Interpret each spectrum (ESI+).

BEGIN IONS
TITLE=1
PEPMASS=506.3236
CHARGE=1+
447.2118 7
367.2959 9 C19H44O4P+ loss of C6H5NO3
366.3065 26
365.3023 100 C23H41O3+ loss of C2H8NO4P
343.0361 5
339.2920 6
334.3483 6 C23H44N+ loss of C2H5O7P
334.3095 20 C22H40NO+ loss of C3H9O6P
323.0283 6
293.9902 5
292.3055 7
291.2654 17 C20H35O+
258.1180 5
240.0986 7 C8H19NO5P+
202.9845 6
195.1335 9
184.0713 30 C5H15NO4P+
181.0240 9 C5H10O5P+
177.1623 8 C13H21+
177.0897 6 C11H13O2+
173.0472 6
173.0220 10
167.9804 5
163.0170 6
162.0437 5
155.0098 8 C3H8O5P+
149.1309 6 C11H17+
135.1311 5
133.0994 7 C10H13+
125.0002 10 C2H6O4P+
111.1149 5
109.0999 10 C8H13+
105.1090 5
104.1069 16 C5H14NO+
98.9836 11 H4O4P+
95.0858 6 C7H11+
END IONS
Composition C25H49NO7P+; not identified further. Class: Glycerophospholipids. Retention time: 6.4 min.

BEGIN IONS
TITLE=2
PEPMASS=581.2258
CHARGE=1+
581.2269 100 C32H32F3N2O5+ (precursor)
527.1807 11 C28H26F3N2O5+ loss of C4H6
526.1675 20
525.1631 49 C28H24F3N2O5+ loss of C4H8
498.2086 8
466.2272 10
465.2208 21
440.3232 13
432.2021 6
394.0809 7
393.0732 74 C23H12F3O3+ loss of C9H20N2O2
347.1665 6
346.1623 18
335.1967 6
304.8595 6
301.1297 9
295.0953 9
289.2398 5
283.1051 12
261.1558 7 C13H20F3N2+
260.1570 21
239.0405 9
231.0718 9
219.1656 20 C11H21F2N2+
217.1969 6
217.1501 10 C11H19F2N2+
215.1309 7
213.0598 9
206.9687 8
193.1188 14
184.0682 13
179.0968 7 C10H12FN2+
163.1112 7
147.1112 11 C6H15N2O2+
137.0545 6 C3H9N2O4+
70.8802 6
END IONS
C32H32F3N2O5+ fits the precursor and fragments; [M+H]+ of C32H31F3N2O5. Structure not assigned. Retention time: 7.2 min.

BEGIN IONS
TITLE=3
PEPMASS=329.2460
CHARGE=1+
329.2436 64 C22H33O2+ (precursor)
269.2234 26 C20H29+ loss of C2H4O2
233.1529 28 C15H21O2+ loss of C7H12
227.1407 22 C16H19O+ loss of C6H14O
215.1768 25
201.1628 38 C15H21+ loss of C7H12O2
199.1474 27 C15H19+ loss of C7H14O2
193.1199 24
191.1045 24 C12H15O2+ loss of C10H18
189.1625 25 C14H21+ loss of C8H12O2
187.1458 43
185.1285 35
183.1141 39
175.1460 41
173.1305 44 C13H17+ loss of C9H16O2
171.1144 33
163.1463 30 C12H19+ loss of C10H14O2
161.1304 40
159.1152 62 C12H15+ loss of C10H18O2
157.0990 51
149.1300 30
149.0960 33 C10H13O+ loss of C12H20O
147.1154 59 C11H15+ loss of C11H18O2
145.0999 95 C11H13+ loss of C11H20O2
143.0837 36
141.0675 23
135.1139 30
133.0998 100 C10H13+ loss of C12H20O2
131.0848 68 C10H11+ loss of C12H22O2
129.0665 31
121.0998 42 C9H13+
119.0849 65 C9H11+
117.0692 47 C9H9+
107.0842 40 C8H11+
105.0685 87 C8H9+
91.0530 32 C7H7+
END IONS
Composition C22H33O2+; not identified further. Class: Fatty Acyls. Retention time: 8.5 min.

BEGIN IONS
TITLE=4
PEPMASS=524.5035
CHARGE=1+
268.2628 14 C17H34NO+
264.2673 4 C18H34N+
251.2553 20
250.2523 100 C17H32N+
238.2525 10 C16H32N+
END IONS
Likely formula C33H65NO3 ([M+H]+, ion C33H66NO3+). Class: Sphingolipids. Retention time: 12.6 min.

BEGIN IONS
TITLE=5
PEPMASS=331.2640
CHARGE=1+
331.2640 72 C22H35O2+ (precursor)
289.2211 23
261.1856 33 C17H25O2+ loss of C5H10
247.1699 50 C16H23O2+ loss of C6H12
237.1868 29
235.1694 18 C15H23O2+ loss of C7H12
221.1516 21 C14H21O2+ loss of C8H14
209.1516 20 C13H21O2+ loss of C9H14
203.1795 24 C15H23+ loss of C7H12O2
201.1617 19 C15H21+ loss of C7H14O2
197.1301 21
189.1630 47 C14H21+ loss of C8H14O2
187.1489 19 C14H19+ loss of C8H16O2
177.1651 33
176.1492 22
175.1483 66 C13H19+ loss of C9H16O2
173.1344 23
163.1475 20 C12H19+ loss of C10H16O2
161.1326 100 C12H17+ loss of C10H18O2
159.1176 54 C12H15+ loss of C10H20O2
149.1319 43 C11H17+ loss of C11H18O2
147.1180 69
145.0996 46 C11H13+ loss of C11H22O2
136.1206 24
135.1156 43 C10H15+ loss of C12H20O2
133.1016 54 C10H13+ loss of C12H22O2
131.0857 44 C10H11+
122.1011 21
121.1028 36
119.0863 57 C9H11+
109.1018 64 C8H13+
107.0852 37 C8H11+
106.0739 20
105.0699 51 C8H9+
95.0853 44 C7H11+
93.0703 35 C7H9+
END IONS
Composition C22H35O2+; not identified further. Retention time: 8.9 min.

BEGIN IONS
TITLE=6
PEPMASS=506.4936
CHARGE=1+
506.4951 4 C33H64NO2+ (precursor)
269.2703 5
268.2606 17 C17H34NO+
264.2670 11 C18H34N+
251.2549 20
250.2524 100 C17H32N+
238.2527 11 C16H32N+
END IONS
Likely formula C33H65NO3 ([M+H-H2O]+, ion C33H64NO2+). Class: Sphingolipids. Retention time: 12.6 min.

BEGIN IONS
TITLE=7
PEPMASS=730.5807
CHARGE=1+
589.5564 5 C39H73O3+ loss of C2H8NO4P
392.2891 4 C20H43NO4P+
340.2935 5
339.2900 16 C21H39O3+
338.2770 4
337.2725 18 C21H37O3+
307.2992 5 C21H39O+
185.0761 6
184.0727 100 C5H15NO4P+
125.0006 4 C2H6O4P+
END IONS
Composition C41H81NO7P+; not identified further. Class: Glycerophospholipids. Retention time: 11.0 min.

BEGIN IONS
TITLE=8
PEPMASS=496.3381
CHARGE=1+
496.3393 7 C24H51NO7P+ (precursor)
435.2821 5 C22H44O6P+ loss of C2H7NO
356.3244 22
355.3188 100 C22H43O3+ loss of C2H8NO4P
354.2750 4 C17H41NO4P+ loss of C7H10O3
339.2200 7
325.3230 4
324.3249 12 C21H42NO+ loss of C3H9O6P
214.0376 4
213.9620 4
184.0719 20 C5H15NO4P+
173.0167 5
155.0113 6
125.0014 4
109.1008 11 C8H13+
104.1059 6 C5H14NO+
93.0716 4
END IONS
Composition C24H51NO7P+; not identified further. Class: Glycerophospholipids. Retention time: 7.2 min.

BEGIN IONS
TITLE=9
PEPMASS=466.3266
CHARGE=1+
466.3281 10 C23H49NO6P+ (precursor)
448.3175 6 C23H47NO5P+ loss of H2O
392.2897 7 C20H43NO4P+ loss of C3H6O2
313.3281 6
312.3239 23 C20H42NO+ loss of C3H7O5P
295.3174 24
294.3141 100 C20H40N+ loss of C3H9O6P
155.0085 7
END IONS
Composition C23H49NO6P+; not identified further. Class: Glycerophospholipids. Retention time: 7.0 min.

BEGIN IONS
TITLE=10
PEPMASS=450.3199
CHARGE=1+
415.3011 29
414.2981 100 C26H40NO3+ loss of 2 H2O
340.2711 19
339.2668 82 C24H35O+ loss of C2H9NO4
322.2593 11
321.2563 49 C24H33+ loss of C2H11NO5
257.1873 14 C18H25O+ loss of C8H19NO4
245.1883 11 C17H25O+
243.2107 15 C18H27+
239.1779 11 C18H23+
231.1729 18 C16H23O+
229.1935 23 C17H25+
229.1581 22 C16H21O+
217.1555 14
215.1786 37 C16H23+
213.1627 17 C16H21+
211.1472 23 C16H19+
203.1418 14 C14H19O+
201.1611 26
187.1463 17 C14H19+
185.1313 22 C14H17+
177.1270 23 C12H17O+
175.1466 22 C13H19+
161.1340 13
159.1164 26 C12H15+
158.0799 36 C7H12NO3+
149.1323 12 C11H17+
147.1151 36 C11H15+
145.0983 16
135.1147 28
134.0665 24
133.1000 19 C10H13+
133.0635 36 C9H9O+
119.0839 11 C9H11+
109.1004 11 C8H13+
107.0845 17 C8H11+
END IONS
Glycoursodeoxycholic acid, CC(CCC(=O)NCC(=O)O)C1CCC2C3C(O)CC4CC(O)CCC4(C)C3CCC12C or a close isomer (C26H43NO5, [M+H]+). Class: Steroids and steroid derivatives. Retention time: 4.2 min.
Chance of each structure for C26H43NO5 [M+H]+: Glycoursodeoxycholic acid, CC(CCC(=O)NCC(=O)O)C1CCC2C3C(O)CC4CC(O)CCC4(C)C3CCC12C (0.40) | glycodeoxycholic acid, CC(CCC(=O)NCC(=O)O)C1CCC2C3CCC4CC(O)CCC4(C)C3CC(O)C12C (0.03) | other (0.57)

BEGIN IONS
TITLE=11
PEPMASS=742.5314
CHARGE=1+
742.5271 4 C41H77NO8P+ (precursor)
605.5432 23
604.5327 10
603.5264 39
602.5149 54 C38H68NO4+ loss of C3H9O4P
601.5119 100
600.4971 10
599.4965 32
368.2855 4
339.2841 8
337.2690 8
314.2755 6
313.2708 19 C19H37O3+
308.2894 8
306.2783 12 C20H36NO+
265.2507 9 C18H33O+
263.2355 7 C18H31O+
248.2392 4
247.2388 4
245.2211 7
184.0702 85
175.1439 7
163.1449 5
162.1336 5
155.0074 8
153.1254 5
149.1304 5
135.1160 5 C10H15+
131.0838 5
124.9982 5 C2H6O4P+
123.1149 5
121.0993 9
119.0833 5
109.0999 7 C8H13+
95.0819 11
END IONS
Composition C41H77NO8P+; not identified further. Class: Glycerophospholipids. Retention time: 12.2 min.

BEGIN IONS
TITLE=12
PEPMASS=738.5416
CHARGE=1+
601.5208 37 C39H69O4+ loss of C3H8NO3P
599.4974 13
598.5204 9 C39H68NO3+ loss of C3H9O4P
597.5240 12 C40H69O3+ loss of C2H8NO4P
453.3043 10
452.2944 9 C25H43NO4P+
379.2780 15
378.2764 51
363.2706 9
362.2776 27
361.3444 8 C25H45O+
361.2725 100 C23H37O3+
337.2805 7
330.2819 10
294.2800 7 C19H36NO+
293.3296 7
293.2808 18 C20H37O+
287.2288 10
280.2989 23 C19H38N+
269.2203 19
240.2465 7
227.1840 9
184.0743 24
175.1465 8 C13H19+
173.1264 9
171.1116 9
163.1134 7
161.1328 10 C12H17+
157.1011 14 C12H13+
147.1180 11
131.0842 7 C10H11+
129.0532 11 C6H9O3+
121.1039 8
119.0863 18 C9H11+
117.0661 11
95.0840 7 C7H11+
END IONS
Composition C42H77NO7P+; not identified further. Class: Glycerophospholipids. Retention time: 12.6 min.

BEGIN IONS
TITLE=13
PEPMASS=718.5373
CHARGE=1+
579.5208 9
578.5219 40
577.6202 8
577.5182 100 C37H69O4+ loss of C2H8NO4P
575.4989 8 C37H67O4+ loss of C2H10NO4P
340.2935 5
339.2910 7
308.2917 10 C20H38NO+
265.2529 8 C18H33O+
247.2438 4
184.0714 34 C5H15NO4P+
123.1144 4
111.1128 5
END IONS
Composition C39H77NO8P+; not identified further. Class: Glycerophospholipids. Retention time: 12.7 min.

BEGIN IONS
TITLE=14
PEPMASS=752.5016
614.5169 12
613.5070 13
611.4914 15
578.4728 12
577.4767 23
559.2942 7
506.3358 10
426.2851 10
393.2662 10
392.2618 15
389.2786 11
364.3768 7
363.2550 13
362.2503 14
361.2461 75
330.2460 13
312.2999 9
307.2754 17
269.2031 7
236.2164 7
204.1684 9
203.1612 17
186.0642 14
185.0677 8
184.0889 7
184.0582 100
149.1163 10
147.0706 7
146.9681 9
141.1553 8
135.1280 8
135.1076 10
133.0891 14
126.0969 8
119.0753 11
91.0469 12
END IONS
Unassigned. Retention time: 9.4 min.

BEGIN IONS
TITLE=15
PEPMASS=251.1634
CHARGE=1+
249.1934 7
233.1516 22 C15H21O2+ loss of H2O
218.8896 7
218.1285 7
214.0638 7
210.1814 7
197.1067 11
196.1413 6
196.1030 16
195.1459 8
195.0998 100 C11H15O3+ loss of C4H8
193.1185 7
189.0435 7
178.0328 7
177.0919 23 C11H13O2+ loss of C4H10O
176.7830 7
175.1140 7
174.0948 7
171.9609 7
161.0592 12
151.0447 8
149.9295 8
139.0389 66 C7H7O3+ loss of C8H16
136.9279 7
136.8674 6
133.9713 6
122.0278 6
121.0288 7 C7H5O2+ loss of C8H18O
117.0790 7
115.9640 11
115.0518 8
112.9877 7
112.8694 9
105.9299 7
95.0484 12 C6H7O+ loss of C9H16O2
79.9481 7
END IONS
Likely formula C15H22O3 ([M+H]+, ion C15H23O3+). Retention time: 5.1 min.
Chance of each structure for C15H22O3 [M+H]+: Octylparaben, CCCCCCCCOC(=O)c1ccc(O)cc1 (0.11) | butyl 4-(2-methylpropoxy)benzoate, CCCCOC(=O)c1ccc(OCC(C)C)cc1 (0.04) | other (0.85)

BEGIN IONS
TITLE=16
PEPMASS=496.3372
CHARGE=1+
496.3423 12 C24H51NO7P+ (precursor)
494.3576 11
494.2112 7
493.3087 8
465.6681 4
464.7120 4
418.8023 5
367.1222 5
354.3058 9
353.3051 18 C22H41O3+ loss of C2H10NO4P
340.9483 5
331.6636 5
324.9069 5
322.3300 7
277.1060 5
264.9136 5
240.1035 7
231.9487 4
219.0308 4
195.0987 5
192.1474 4
185.0785 23
184.0715 100 C5H15NO4P+
181.0235 5
175.9542 5
174.9878 4
166.0605 6
162.9611 5
139.0224 5
125.0026 11
119.0868 9
105.1090 5
104.1050 18
96.0894 4
86.0964 5 C5H12N+
78.0260 5
END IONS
Composition C24H51NO7P+; not identified further. Class: Glycerophospholipids. Retention time: 6.5 min.

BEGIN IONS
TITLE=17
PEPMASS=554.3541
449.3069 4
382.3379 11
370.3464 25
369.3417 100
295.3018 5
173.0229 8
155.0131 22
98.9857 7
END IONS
Unknown. Retention time: 7.5 min.

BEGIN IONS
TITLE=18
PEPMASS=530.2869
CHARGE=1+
437.1999 8
390.2710 25
389.2669 100 C24H37O4+ loss of C2H8NO4P
388.2895 7
387.2901 13 C25H39O3+ loss of CH6NO5P
330.2797 21 C22H36NO+
269.2257 14 C20H29+
225.1107 13 C12H17O4+
204.1790 8
203.1790 42 C15H23+
201.1653 7
189.1613 9
187.1452 7
185.1319 9 C14H17+
175.1468 13 C13H19+
171.1133 7
159.1162 11 C12H15+
157.0996 10 C12H13+
157.0482 62 C7H9O4+
147.1155 18 C11H15+
145.0991 12
143.0837 10
134.1046 6
133.1004 16 C10H13+
131.0847 15 C10H11+
129.0675 12
121.1016 9 C9H13+
119.0845 29 C9H11+
117.0682 12 C9H9+
109.1008 7 C8H13+
107.0837 8
105.0686 28 C8H9+
103.0376 38 C4H7O3+
95.0847 7 C7H11+
93.0679 7
91.0525 11
END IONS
Composition C26H45NO8P+; not identified further. Class: Glycerophospholipids. Retention time: 6.0 min.

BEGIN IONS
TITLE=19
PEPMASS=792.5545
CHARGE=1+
789.6232 4
652.5380 13 C39H75NO4P+ loss of C6H4O4
651.5333 24 C43H71O4+ loss of C2H8NO4P
606.5519 8
605.5498 19 C39H73O4+ loss of C6H6NO4P
185.0752 11
184.0726 100 C5H15NO4P+
END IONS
Composition C45H79NO8P+; not identified further. Class: Glycerophospholipids. Retention time: 12.6 min.

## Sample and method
Source: Homo sapiens
Acquired on: maXis
Preparation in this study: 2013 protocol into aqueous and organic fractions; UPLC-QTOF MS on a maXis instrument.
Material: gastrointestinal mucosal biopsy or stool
Method: organic extract, maXis
Project: Human dataset
